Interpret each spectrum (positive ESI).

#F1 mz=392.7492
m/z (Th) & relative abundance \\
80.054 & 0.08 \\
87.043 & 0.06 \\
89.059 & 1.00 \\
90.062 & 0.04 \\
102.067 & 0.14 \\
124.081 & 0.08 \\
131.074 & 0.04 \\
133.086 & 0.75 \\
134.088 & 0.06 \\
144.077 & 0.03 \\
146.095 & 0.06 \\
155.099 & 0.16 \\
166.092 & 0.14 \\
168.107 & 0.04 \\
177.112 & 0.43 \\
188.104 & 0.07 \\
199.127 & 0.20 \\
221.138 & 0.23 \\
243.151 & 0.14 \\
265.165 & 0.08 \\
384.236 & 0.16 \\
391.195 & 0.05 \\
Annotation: Not annotated. tR 192 s.

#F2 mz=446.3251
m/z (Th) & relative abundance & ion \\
128.071 & 0.10 & C6H10NO2+ \\
426.302 & 0.16 &  \\
427.307 & 0.07 &  \\
428.315 & 1.00 & C27H42NO3+ loss of H2O \\
429.320 & 0.27 &  \\
430.318 & 0.05 &  \\
446.322 & 0.08 & C27H44NO4+ (precursor) \\
Annotation: Ion formula C27H44NO4+; adduct and structure open. Likely class: Steroids and steroid derivatives. (p = 1.00). tR 237 s.

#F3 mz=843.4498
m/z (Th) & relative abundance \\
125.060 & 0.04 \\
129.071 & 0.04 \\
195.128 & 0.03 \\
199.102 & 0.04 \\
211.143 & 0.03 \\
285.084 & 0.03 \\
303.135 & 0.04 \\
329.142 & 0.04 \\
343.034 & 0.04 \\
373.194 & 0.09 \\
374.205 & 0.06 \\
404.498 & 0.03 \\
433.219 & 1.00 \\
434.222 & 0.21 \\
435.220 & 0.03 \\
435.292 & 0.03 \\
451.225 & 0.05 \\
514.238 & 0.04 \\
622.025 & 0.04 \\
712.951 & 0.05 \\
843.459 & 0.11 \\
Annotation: Ion formula C44H68NaO14+; adduct and structure open. (p = 0.95). tR 271 s.

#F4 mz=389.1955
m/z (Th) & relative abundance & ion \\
93.069 & 0.04 & C7H9+ \\
149.133 & 0.13 & C11H17+ \\
161.103 & 0.03 &  \\
209.157 & 0.04 &  \\
219.103 & 0.09 &  \\
220.103 & 0.04 &  \\
227.071 & 0.04 &  \\
228.080 & 0.05 &  \\
233.117 & 0.04 &  \\
259.132 & 0.03 &  \\
261.143 & 0.05 &  \\
262.260 & 0.03 &  \\
283.135 & 0.06 &  \\
325.179 & 0.24 & C21H25O3+ loss of CH2O2 + H2O \\
326.187 & 0.05 &  \\
329.190 & 0.05 &  \\
336.166 & 0.03 &  \\
353.179 & 0.18 &  \\
354.186 & 0.08 &  \\
355.180 & 0.04 &  \\
369.138 & 0.03 &  \\
371.185 & 1.00 & C22H27O5+ loss of H2O \\
372.190 & 0.19 &  \\
387.265 & 0.10 &  \\
Annotation: Likely formula C22H28O6 ([M+H]+, ion C22H29O6+). (p = 0.92). tR 315 s.
Chance of each structure for C22H28O6 [M+H]+: C=C(C)C1CCC(C)=CC1c1c(O)cc(CCCCC(=O)O)c(C(=O)O)c1O 7%; CCCCCc1cc2c(c(O)c1C(=O)O)C1C=C(C(=O)O)CCC1C(C)(C)O2 (in silico) 4%; C=C(C)C1CCC(C(=O)O)=CC1c1c(O)cc(CCCCC)c(C(=O)O)c1O (in silico) 3%; other 86%

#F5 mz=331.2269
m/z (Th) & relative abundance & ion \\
115.059 & 0.08 &  \\
121.065 & 0.42 & C8H9O+ \\
133.100 & 0.06 &  \\
135.081 & 0.12 & C9H11O+ loss of C12H20O2 \\
135.117 & 0.14 & C10H15+ loss of C11H16O3 \\
141.056 & 0.08 &  \\
145.066 & 0.06 &  \\
147.078 & 0.17 &  \\
147.116 & 0.13 & C11H15+ loss of C10H16O3 \\
151.114 & 0.10 &  \\
159.103 & 0.06 &  \\
161.132 & 0.20 & C12H17+ loss of C9H14O3 \\
173.097 & 0.31 & C12H13O+ loss of C9H18O2 \\
179.146 & 0.18 &  \\
189.133 & 0.12 &  \\
199.041 & 0.07 &  \\
209.090 & 0.06 &  \\
211.130 & 0.08 &  \\
225.128 & 0.06 &  \\
226.152 & 0.08 &  \\
255.176 & 0.07 & C18H23O+ loss of C3H8O2 \\
257.159 & 0.07 &  \\
269.190 & 1.00 & C19H25O+ loss of C2H6O2 \\
270.193 & 0.38 &  \\
277.227 & 0.06 &  \\
287.201 & 0.12 & C19H27O2+ loss of C2H4O \\
294.199 & 0.06 &  \\
295.211 & 0.24 &  \\
296.209 & 0.19 &  \\
304.013 & 0.07 &  \\
313.221 & 0.13 &  \\
314.239 & 0.10 &  \\
321.168 & 0.07 &  \\
329.163 & 0.13 &  \\
329.207 & 0.13 &  \\
331.230 & 0.14 & C21H31O3+ (precursor) \\
Annotation: Ion formula C21H31O3+; adduct and structure open. (p = 0.98). tR 252 s.

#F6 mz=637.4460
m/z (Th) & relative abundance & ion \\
121.102 & 0.03 &  \\
255.211 & 0.08 & C19H27+ \\
273.221 & 0.22 & C19H29O+ \\
274.226 & 0.08 &  \\
301.216 & 0.16 & C20H29O2+ \\
302.218 & 0.03 &  \\
319.226 & 1.00 & C20H31O3+ \\
320.230 & 0.19 &  \\
Annotation: Ion formula C40H61O6+; adduct and structure open. (p = 1.00). tR 317 s.

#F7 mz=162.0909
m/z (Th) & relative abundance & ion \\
91.055 & 0.01 & C7H7+ loss of C3H5NO \\
92.057 & 0.01 &  \\
115.054 & 0.02 & C9H7+ loss of CH5NO \\
117.070 & 0.13 & C9H9+ loss of CH3NO \\
119.085 & 0.01 & C9H11+ loss of HNCO \\
120.080 & 0.01 & C8H10N+ loss of C2H2O \\
133.105 & 0.01 &  \\
133.945 & 0.01 &  \\
134.099 & 0.01 &  \\
139.037 & 0.01 &  \\
139.980 & 0.01 &  \\
144.078 & 0.01 &  \\
145.065 & 0.16 & C10H9O+ loss of NH3 \\
147.073 & 0.01 &  \\
155.061 & 0.04 &  \\
162.091 & 1.00 & C10H12NO+ (precursor) \\
Annotation: Ion formula C10H12NO+; adduct and structure open. (p = 0.99). tR 157 s.

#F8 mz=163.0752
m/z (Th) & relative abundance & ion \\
91.054 & 0.05 & C7H7+ loss of C3H4O2 \\
115.054 & 0.14 & C9H7+ loss of CH4O2 \\
117.070 & 1.00 & C9H9+ loss of CH2O2 \\
118.076 & 0.05 &  \\
121.066 & 0.03 &  \\
145.065 & 0.11 & C10H9O+ loss of H2O \\
163.076 & 0.16 & C10H11O2+ (precursor) \\
Annotation: Likely formula C10H10O2 ([M+H]+, ion C10H11O2+). (p = 0.97). tR 149 s.

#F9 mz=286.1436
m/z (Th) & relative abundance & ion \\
112.075 & 0.02 &  \\
115.054 & 0.08 & C9H7+ loss of C8H13NO3 \\
135.044 & 0.10 & C8H7O2+ loss of C9H13NO \\
136.047 & 0.02 &  \\
143.049 & 0.07 & C10H7O+ loss of C7H13NO2 \\
151.101 & 0.02 &  \\
159.044 & 0.03 & C10H7O2+ loss of C7H13NO \\
171.046 & 0.08 &  \\
173.060 & 0.04 & C11H9O2+ loss of C6H11NO \\
201.055 & 0.57 & C12H9O3+ loss of C5H11N \\
202.058 & 0.08 &  \\
286.143 & 1.00 & C17H20NO3+ (precursor) \\
Annotation: C17H19NO3, seen as [M+H]+. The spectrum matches Piperine, O=C(C=CC=Cc1ccc2c(c1)OCO2)N1CCCCC1 (MSI level 2). tR 295 s.

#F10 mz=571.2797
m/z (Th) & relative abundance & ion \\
135.044 & 0.06 & C8H7O2+ \\
201.054 & 0.30 & C12H9O3+ \\
202.055 & 0.04 &  \\
286.144 & 1.00 & C17H20NO3+ \\
287.147 & 0.15 &  \\
Annotation: Ion formula C34H39N2O6+; adduct and structure open. (p = 1.00). tR 297 s.

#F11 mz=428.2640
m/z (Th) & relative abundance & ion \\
95.048 & 0.19 & C6H7O+ \\
113.095 & 0.23 &  \\
119.085 & 0.12 & C9H11+ \\
133.102 & 0.18 &  \\
135.081 & 0.07 & C9H11O+ \\
147.115 & 0.08 &  \\
163.109 & 0.09 &  \\
173.132 & 0.14 & C13H17+ \\
175.148 & 0.24 & C13H19+ \\
177.092 & 0.06 &  \\
177.127 & 0.23 & C12H17O+ \\
191.143 & 0.52 & C13H19O+ \\
192.144 & 0.09 &  \\
193.157 & 0.12 &  \\
201.128 & 0.63 & C14H17O+ \\
202.127 & 0.10 &  \\
203.145 & 0.10 &  \\
209.152 & 0.11 & C13H21O2+ \\
219.138 & 0.38 & C14H19O2+ \\
231.137 & 0.12 & C15H19O2+ loss of C7H19NO5 \\
233.153 & 0.10 & C15H21O2+ loss of C7H17NO5 \\
237.148 & 0.21 & C14H21O3+ loss of C8H17NO4 \\
241.193 & 0.10 &  \\
245.157 & 0.06 &  \\
255.158 & 0.16 & C14H23O4+ loss of C8H15NO3 \\
265.141 & 0.06 &  \\
269.189 & 0.11 & C19H25O+ loss of C3H13NO6 \\
297.175 & 0.51 &  \\
309.166 & 0.20 &  \\
315.196 & 0.43 & C20H27O3+ loss of C2H11NO4 \\
316.196 & 0.08 &  \\
333.205 & 0.29 & C20H29O4+ loss of C2H9NO3 \\
357.207 & 0.12 &  \\
375.216 & 1.00 & C22H31O5+ loss of 2 H2O + NH3 \\
376.217 & 0.23 &  \\
393.230 & 0.39 &  \\
Annotation: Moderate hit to Forskolin, O=C(C)OC1C(O)C2C(C)(C)CCC(O)C2(C)C2(O)C(=O)CC(C)(C=C)OC12C; C22H34O7 as [M+NH4]+. The formula is firmer than the structure. tR 305 s.

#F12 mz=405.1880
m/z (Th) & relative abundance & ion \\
81.070 & 0.09 & C6H9+ \\
123.045 & 0.08 & C7H7O2+ \\
135.117 & 0.07 & C10H15+ \\
137.057 & 0.09 & C6H10NaO2+ \\
152.103 & 0.08 &  \\
160.049 & 0.08 &  \\
165.088 & 0.10 & C8H14NaO2+ \\
175.073 & 0.11 & C9H12NaO2+ \\
190.087 & 0.09 &  \\
191.103 & 0.09 & C10H16NaO2+ \\
201.015 & 0.10 & C9H6NaO4+ \\
201.152 & 0.08 &  \\
203.112 & 0.09 &  \\
205.087 & 0.08 & C12H13O3+ \\
214.063 & 0.09 &  \\
215.117 & 0.14 &  \\
217.080 & 0.12 &  \\
218.093 & 0.13 & C13H14O3+• \\
225.077 & 0.08 &  \\
231.106 & 0.19 &  \\
253.118 & 0.08 & C15H18NaO2+ loss of C5H12O5 \\
253.150 & 0.08 &  \\
266.945 & 0.14 &  \\
285.108 & 0.08 & C15H18NaO4+ loss of C5H12O3 \\
295.169 & 0.09 &  \\
309.149 & 0.28 & C20H21O3+ loss of H9NaO4 \\
327.132 & 0.08 &  \\
330.107 & 0.08 &  \\
341.169 & 0.20 &  \\
345.830 & 0.09 &  \\
351.166 & 0.11 &  \\
369.167 & 0.65 &  \\
387.180 & 1.00 & C20H28NaO6+ loss of H2O \\
388.183 & 0.10 &  \\
389.268 & 0.12 &  \\
390.243 & 0.09 &  \\
Annotation: Ion formula C20H30NaO7+; adduct and structure open. (p = 0.91). tR 258 s.

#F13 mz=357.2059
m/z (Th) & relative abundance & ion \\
104.046 & 0.09 &  \\
107.051 & 0.07 &  \\
109.102 & 0.15 &  \\
117.065 & 0.08 &  \\
121.064 & 0.25 & C8H9O+ \\
123.127 & 0.07 &  \\
135.081 & 0.10 & C9H11O+ \\
147.079 & 0.12 &  \\
149.097 & 0.07 & C10H13O+ \\
165.093 & 0.07 &  \\
170.076 & 0.07 &  \\
171.077 & 0.09 &  \\
175.076 & 0.07 & C11H11O2+ loss of C11H18O2 \\
177.129 & 0.16 &  \\
182.116 & 0.08 &  \\
185.092 & 0.09 &  \\
185.127 & 0.07 &  \\
203.072 & 0.08 &  \\
203.144 & 0.09 & C14H19O+ loss of C8H10O3 \\
218.123 & 0.07 &  \\
225.133 & 0.08 &  \\
237.145 & 0.11 &  \\
241.123 & 0.11 & C16H17O2+ loss of C6H12O2 \\
265.158 & 0.23 & C19H21O+ loss of C3H8O3 \\
269.200 & 0.07 &  \\
283.223 & 0.07 &  \\
293.190 & 0.09 & C21H25O+ loss of CH2O2 + H2O \\
295.136 & 0.10 &  \\
312.203 & 0.11 &  \\
318.023 & 0.07 &  \\
323.257 & 0.07 &  \\
329.176 & 0.08 & C20H25O4+ loss of C2H4 \\
339.196 & 1.00 & C22H27O3+ loss of H2O \\
340.202 & 0.09 &  \\
355.177 & 0.09 &  \\
355.254 & 0.11 &  \\
Annotation: Ion formula C22H29O4+; adduct and structure open. (p = 0.97). tR 260 s.

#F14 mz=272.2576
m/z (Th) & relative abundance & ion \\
95.086 & 0.03 &  \\
105.066 & 0.07 &  \\
123.077 & 0.03 &  \\
130.083 & 0.03 &  \\
157.099 & 0.04 &  \\
161.131 & 0.06 &  \\
177.167 & 0.07 &  \\
189.170 & 0.03 &  \\
212.238 & 0.12 & C14H30N+ loss of C2H4O2 \\
215.189 & 0.03 &  \\
230.249 & 1.00 & C14H32NO+ loss of C2H2O \\
244.228 & 0.05 & C14H30NO2+ loss of C2H4 \\
254.226 & 0.07 &  \\
254.253 & 0.07 &  \\
270.290 & 0.03 &  \\
272.259 & 0.80 & C16H34NO2+ (precursor) \\
Annotation: Ion formula C16H34NO2+; adduct and structure open. (p = 0.92). tR 360 s.

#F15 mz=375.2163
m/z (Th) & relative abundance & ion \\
83.048 & 0.60 &  \\
95.048 & 0.52 &  \\
117.073 & 0.06 &  \\
119.049 & 0.08 & C8H7O+ \\
119.088 & 0.07 &  \\
135.079 & 0.11 &  \\
137.063 & 0.06 &  \\
137.098 & 0.06 &  \\
157.103 & 0.06 &  \\
163.114 & 0.07 &  \\
163.150 & 0.08 &  \\
173.131 & 0.10 & C13H17+ \\
175.149 & 0.19 & C13H19+ \\
178.131 & 0.06 &  \\
185.094 & 0.06 &  \\
185.133 & 0.06 & C14H17+ loss of C8H14O5 \\
186.102 & 0.08 &  \\
187.107 & 0.06 &  \\
191.142 & 0.41 & C13H19O+ loss of C9H12O4 \\
201.127 & 0.63 & C14H17O+ loss of C8H14O4 \\
203.107 & 0.06 & C13H15O2+ loss of C9H16O3 \\
219.140 & 0.08 &  \\
229.123 & 0.10 & C15H17O2+ loss of C7H14O3 \\
233.149 & 0.07 &  \\
241.123 & 0.07 & C16H17O2+ loss of C6H14O3 \\
241.190 & 0.07 &  \\
269.190 & 0.09 & C19H25O+ loss of C3H6O4 \\
285.186 & 0.09 & C19H25O2+ loss of C3H6O3 \\
287.209 & 0.06 &  \\
297.185 & 0.21 & C20H25O2+ loss of C2H6O3 \\
315.196 & 0.77 & C20H27O3+ loss of C2H4O2 \\
316.199 & 0.25 &  \\
333.203 & 0.46 &  \\
334.205 & 0.10 &  \\
357.206 & 0.12 & C22H29O4+ loss of H2O \\
375.216 & 1.00 & C22H31O5+ (precursor) \\
Annotation: Ion formula C22H31O5+; adduct and structure open. (p = 1.00). tR 306 s.
Chance of each structure for C22H34O7 [M+H-2H2O]+: Forskolin, C=CC1(C)CC(=O)C2(O)C(C)(O1)C(OC(C)=O)C(O)C1C(C)(C)CCC(O)C12C 10%; Isoforskolin, C=CC1(C)CC(=O)C2(O)C(C)(O1)C(O)C(OC(C)=O)C1C(C)(C)CCC(O)C12C 3%; other 87%

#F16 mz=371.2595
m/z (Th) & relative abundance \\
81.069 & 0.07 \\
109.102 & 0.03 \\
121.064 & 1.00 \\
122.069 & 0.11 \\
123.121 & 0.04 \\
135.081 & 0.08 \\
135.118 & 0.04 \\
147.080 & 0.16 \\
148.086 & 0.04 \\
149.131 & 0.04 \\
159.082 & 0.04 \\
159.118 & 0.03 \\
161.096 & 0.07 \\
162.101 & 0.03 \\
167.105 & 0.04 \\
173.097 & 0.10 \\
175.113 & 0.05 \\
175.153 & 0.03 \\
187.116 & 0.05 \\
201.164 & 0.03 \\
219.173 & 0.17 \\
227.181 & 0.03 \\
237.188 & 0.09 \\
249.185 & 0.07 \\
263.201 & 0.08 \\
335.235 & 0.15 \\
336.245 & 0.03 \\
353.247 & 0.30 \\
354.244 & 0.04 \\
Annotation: Unassigned. tR 338 s.

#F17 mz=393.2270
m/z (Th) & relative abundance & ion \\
83.048 & 0.11 &  \\
95.047 & 0.25 &  \\
95.086 & 0.10 & C7H11+ \\
109.100 & 0.07 & C8H13+ \\
113.097 & 0.15 & C7H13O+ \\
119.084 & 0.28 &  \\
133.100 & 0.28 & C10H13+ \\
135.081 & 0.10 & C9H11O+ \\
135.121 & 0.06 &  \\
144.092 & 0.08 &  \\
158.108 & 0.06 &  \\
173.131 & 0.13 &  \\
175.149 & 0.39 & C13H19+ \\
191.143 & 0.73 & C13H19O+ \\
192.146 & 0.12 &  \\
201.128 & 0.53 & C14H17O+ loss of C8H16O5 \\
202.129 & 0.07 &  \\
209.154 & 0.12 & C13H21O2+ loss of C9H12O4 \\
219.138 & 0.50 & C14H19O2+ loss of C8H14O4 \\
220.137 & 0.08 &  \\
221.151 & 0.07 &  \\
233.154 & 0.14 & C15H21O2+ loss of C7H12O4 \\
237.147 & 0.09 & C14H21O3+ loss of C8H12O3 \\
251.167 & 0.17 &  \\
255.159 & 0.18 & C14H23O4+ loss of C8H10O2 \\
269.192 & 0.09 &  \\
297.171 & 1.00 & C16H25O5+ loss of C6H8O \\
298.178 & 0.06 &  \\
315.195 & 0.35 & C20H27O3+ loss of C2H6O3 \\
316.198 & 0.06 &  \\
333.208 & 0.10 &  \\
334.204 & 0.08 &  \\
357.203 & 0.06 &  \\
373.275 & 0.07 &  \\
375.218 & 0.33 & C22H31O5+ loss of H2O \\
393.222 & 0.06 &  \\
Annotation: Ion formula C22H33O6+; adduct and structure open. (p = 1.00) May be an in-source fragment of F11. tR 306 s.

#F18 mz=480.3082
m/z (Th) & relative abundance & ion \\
84.078 & 0.03 &  \\
104.107 & 0.09 & C5H14NO+ \\
107.088 & 0.03 &  \\
109.035 & 0.03 &  \\
111.115 & 0.05 &  \\
124.996 & 0.04 &  \\
133.085 & 0.06 &  \\
141.162 & 0.04 &  \\
166.059 & 0.05 &  \\
184.072 & 0.05 &  \\
185.110 & 0.03 &  \\
191.180 & 0.03 &  \\
216.065 & 0.07 &  \\
240.097 & 0.03 &  \\
266.256 & 0.05 &  \\
284.134 & 0.04 &  \\
308.296 & 0.06 & C20H38NO+ loss of C3H9O6P \\
339.288 & 1.00 & C21H39O3+ loss of C2H8NO4P \\
340.295 & 0.27 &  \\
341.300 & 0.04 &  \\
350.286 & 0.04 &  \\
385.185 & 0.04 &  \\
419.250 & 0.07 &  \\
462.296 & 0.15 & C23H45NO6P+ loss of H2O \\
463.306 & 0.08 &  \\
465.306 & 0.03 &  \\
467.359 & 0.06 &  \\
480.314 & 0.40 &  \\
Annotation: Ion formula C23H47NO7P+; adduct and structure open. Likely class: Glycerophospholipids. (p = 1.00). tR 355 s.

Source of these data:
Source: Homo sapiens
MS platform: maXis impact HD
Sample: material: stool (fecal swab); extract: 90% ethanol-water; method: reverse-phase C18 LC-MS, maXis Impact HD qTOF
Dataset: American Gut Phase 1 - Metabolomics
Keywords: human, stool, fecal, metabolome
Repository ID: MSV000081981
